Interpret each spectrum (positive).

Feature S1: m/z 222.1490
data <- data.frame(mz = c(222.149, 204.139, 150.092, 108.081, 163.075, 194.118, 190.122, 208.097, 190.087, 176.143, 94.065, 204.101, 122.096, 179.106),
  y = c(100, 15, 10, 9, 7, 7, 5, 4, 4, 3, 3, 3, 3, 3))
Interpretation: Ion formula C13H20NO2+; adduct and structure open. Confidence 1.00. tR 215 s.
Fragment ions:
  94.065: C6H8N+
  108.081: C7H10N+
  122.096: C8H12N+
  150.092: C9H12NO+
  163.075: C10H11O2+
  176.143: C12H18N+
  179.106: C11H15O2+
  190.122: C12H16NO+
  194.118: C11H16NO2+
  204.139: C13H18NO+
  222.149: C13H20NO2+ (precursor)

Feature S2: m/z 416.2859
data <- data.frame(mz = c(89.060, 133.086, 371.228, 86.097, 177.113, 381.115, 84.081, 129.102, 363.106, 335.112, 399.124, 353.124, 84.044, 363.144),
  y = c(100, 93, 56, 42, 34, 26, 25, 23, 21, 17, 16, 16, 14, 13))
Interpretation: Ion formula C18H42NO9+; adduct and structure open. Class: Organooxygen compounds. Confidence 0.97. tR 216 s.
Fragment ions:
  89.060: C4H9O2+
  133.086: C6H13O3+
  177.113: C8H17O4+
  371.228: C16H35O9+

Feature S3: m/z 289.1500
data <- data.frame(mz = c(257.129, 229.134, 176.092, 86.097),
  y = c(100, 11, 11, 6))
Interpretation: Unknown. tR 220 s.

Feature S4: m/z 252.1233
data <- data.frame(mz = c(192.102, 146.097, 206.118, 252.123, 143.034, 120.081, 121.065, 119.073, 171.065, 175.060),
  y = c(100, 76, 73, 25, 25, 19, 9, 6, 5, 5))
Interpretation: Ion formula C13H18NO4+; adduct and structure open. Class: Carboxylic acids and derivatives. Confidence 1.00. tR 220 s.
Fragment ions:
  120.081: C8H10N+
  121.065: C8H9O+
  143.034: C6H7O4+
  146.097: C10H12N+
  171.065: C8H11O4+
  192.102: C11H14NO2+
  206.118: C12H16NO2+
  252.123: C13H18NO4+ (precursor)

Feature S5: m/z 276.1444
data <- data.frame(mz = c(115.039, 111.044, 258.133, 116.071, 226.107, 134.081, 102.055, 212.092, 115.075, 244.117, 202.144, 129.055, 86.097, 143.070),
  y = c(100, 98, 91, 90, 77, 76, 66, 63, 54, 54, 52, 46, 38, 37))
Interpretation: Likely formula C12H21NO6 ([M+H]+, ion C12H22NO6+). Class: Carboxylic acids and derivatives. Confidence 0.95. tR 222 s.
Fragment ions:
  86.097: C5H12N+
  102.055: C4H8NO2+
  111.044: C6H7O2+
  115.039: C5H7O3+
  115.075: C6H11O2+
  116.071: C5H10NO2+
  129.055: C6H9O3+
  134.081: C5H12NO3+
  143.070: C7H11O3+
  202.144: C10H20NO3+
  212.092: C10H14NO4+
  226.107: C11H16NO4+
  258.133: C12H20NO5+

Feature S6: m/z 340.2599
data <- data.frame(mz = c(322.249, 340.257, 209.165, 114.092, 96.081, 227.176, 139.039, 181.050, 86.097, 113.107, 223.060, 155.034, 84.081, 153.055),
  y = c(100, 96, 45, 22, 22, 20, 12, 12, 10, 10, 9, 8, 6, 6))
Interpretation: Unknown. tR 224 s.

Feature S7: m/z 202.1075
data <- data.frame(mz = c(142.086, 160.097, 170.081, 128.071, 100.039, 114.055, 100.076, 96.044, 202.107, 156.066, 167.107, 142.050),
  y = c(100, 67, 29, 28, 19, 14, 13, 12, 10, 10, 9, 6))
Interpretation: Ion formula C9H16NO4+; adduct and structure open. Confidence 1.00. tR 226 s.
Fragment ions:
  96.044: C5H6NO+
  100.039: C4H6NO2+
  100.076: C5H10NO+
  114.055: C5H8NO2+
  128.071: C6H10NO2+
  142.050: C6H8NO3+
  142.086: C7H12NO2+
  156.066: C7H10NO3+
  160.097: C7H14NO3+
  170.081: C8H12NO3+
  202.107: C9H16NO4+ (precursor)

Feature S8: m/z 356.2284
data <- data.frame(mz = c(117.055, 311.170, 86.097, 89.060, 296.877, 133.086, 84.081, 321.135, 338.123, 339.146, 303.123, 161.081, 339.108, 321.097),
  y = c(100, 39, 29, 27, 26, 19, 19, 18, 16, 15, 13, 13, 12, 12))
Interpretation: Ion formula C15H34NO8+; adduct and structure open. Confidence 0.97. tR 226 s.
Fragment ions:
  89.060: C4H9O2+
  117.055: C5H9O3+
  133.086: C6H13O3+
  161.081: C7H13O4+
  311.170: C13H27O8+

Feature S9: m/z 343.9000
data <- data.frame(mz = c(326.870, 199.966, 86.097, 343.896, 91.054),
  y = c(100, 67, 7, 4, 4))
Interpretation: Unassigned. tR 228 s.

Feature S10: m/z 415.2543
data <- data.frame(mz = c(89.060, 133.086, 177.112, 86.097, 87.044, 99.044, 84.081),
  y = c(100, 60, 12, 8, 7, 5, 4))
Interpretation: Level 3: C18H38O10 | [M+H]+ | Nonaethylene glycol or isomer | OCCOCCOCCOCCOCCOCCOCCOCCOCCO. Class: Organic oxygen compounds > Organooxygen compounds. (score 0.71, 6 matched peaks). tR 231 s.
Fragment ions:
  87.044: C4H7O2+
  89.060: C4H9O2+
  133.086: C6H13O3+
  177.112: C8H17O4+

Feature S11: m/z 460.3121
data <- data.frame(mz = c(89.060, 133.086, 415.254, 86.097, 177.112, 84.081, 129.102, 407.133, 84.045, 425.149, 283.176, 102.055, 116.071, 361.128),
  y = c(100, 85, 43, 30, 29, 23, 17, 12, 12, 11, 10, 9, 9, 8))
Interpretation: Ion formula C20H46NO10+; adduct and structure open. Class: Organooxygen compounds. Confidence 0.96. tR 231 s.
Fragment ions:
  89.060: C4H9O2+
  133.086: C6H13O3+
  177.112: C8H17O4+
  283.176: C12H27O7+
  415.254: C18H39O10+

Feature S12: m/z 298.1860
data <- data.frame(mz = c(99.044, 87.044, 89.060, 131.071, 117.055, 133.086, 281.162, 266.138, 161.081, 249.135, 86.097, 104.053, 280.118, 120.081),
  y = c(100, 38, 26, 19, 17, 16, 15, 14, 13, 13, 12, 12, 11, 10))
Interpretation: Likely formula C12H24O7 ([M+NH4]+, ion C12H28NO7+). Confidence 0.90. tR 232 s.
Candidates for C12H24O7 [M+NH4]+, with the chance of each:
  30% COC(=O)CCOCCOCCOCCOCCO
  3% COCCOC(=O)CCOCCOCCOCCO (in silico)
  67% something else
Fragment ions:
  87.044: C4H7O2+
  89.060: C4H9O2+
  99.044: C5H7O2+
  117.055: C5H9O3+
  131.071: C6H11O3+
  133.086: C6H13O3+
  161.081: C7H13O4+

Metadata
Source given for the study: environmental samples
Mass spectrometer: Q Exactive
Preparation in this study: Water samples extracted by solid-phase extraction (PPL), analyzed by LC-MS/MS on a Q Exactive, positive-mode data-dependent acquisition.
Setting: coral reef, Moorea
Material: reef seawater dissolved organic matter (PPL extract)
Extract: solid-phase extraction (PPL)
Study: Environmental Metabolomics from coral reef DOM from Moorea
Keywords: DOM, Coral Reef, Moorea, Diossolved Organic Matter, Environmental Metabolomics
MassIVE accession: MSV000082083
